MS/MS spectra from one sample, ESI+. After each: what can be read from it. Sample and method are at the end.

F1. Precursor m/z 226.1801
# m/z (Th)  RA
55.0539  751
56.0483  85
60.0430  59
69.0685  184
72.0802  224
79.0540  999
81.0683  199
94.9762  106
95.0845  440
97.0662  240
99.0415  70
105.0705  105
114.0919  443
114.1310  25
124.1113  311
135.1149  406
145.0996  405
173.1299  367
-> The ion is C13H24NO2+. It comes off at 6164 s.
Assigned peaks: 124.1113 = C8H14N+ (C5H10O2 lost); 114.0919 = C6H12NO+ (C7H12O lost); 105.0705 = C8H9+ (C5H15NO2 lost); 95.0845 = C7H11+ (C6H13NO2 lost); 79.0540 = C6H7+ (C7H17NO2 lost); 72.0802 = C4H10N+ (C9H14O2 lost); 55.0539 = C4H7+ (C9H17NO2 lost)

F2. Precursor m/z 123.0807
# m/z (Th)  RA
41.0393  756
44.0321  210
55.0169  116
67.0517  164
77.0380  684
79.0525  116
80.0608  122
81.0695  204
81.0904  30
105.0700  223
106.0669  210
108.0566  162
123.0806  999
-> Likely formula C8H10O ([M+H]+, ion C8H11O+). It comes off at 6169 s.
Assigned peaks: 123.0806 = C8H11O+ precursor; 108.0566 = C7H8O+•; 105.0700 = C8H9+ (H2O lost); 81.0695 = C6H9+ (C2H2O lost); 77.0380 = C6H5+ (C2H6O lost); 55.0169 = C3H3O+ (C5H8 lost); 41.0393 = C3H5+ (C5H6O lost)
Possible structures for C8H10O [M+H]+ (probability): 2-Phenylethanol, OCCc1ccccc1: 0.17; 3,4-Xylenol, Cc1ccc(O)cc1C: 0.04; other: 0.79

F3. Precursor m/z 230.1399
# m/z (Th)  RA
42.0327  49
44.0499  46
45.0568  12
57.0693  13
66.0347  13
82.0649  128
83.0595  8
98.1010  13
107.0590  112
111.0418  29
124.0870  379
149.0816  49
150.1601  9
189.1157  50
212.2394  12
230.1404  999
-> The ion is C12H16N5+. It comes off at 6170 s.
Assigned peaks: 230.1404 = C12H16N5+ precursor; 149.0816 = C7H9N4+ (C5H7N lost); 124.0870 = C6H10N3+ (C6H6N2 lost); 82.0649 = C5H8N+ (C7H8N4 lost); 44.0499 = C2H6N+ (C10H10N4 lost)

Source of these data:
Organism: Homo sapiens
Acquired on: 6545 Q-TOF LC/MS
Sample metadata: dose: 10 uL injection
Data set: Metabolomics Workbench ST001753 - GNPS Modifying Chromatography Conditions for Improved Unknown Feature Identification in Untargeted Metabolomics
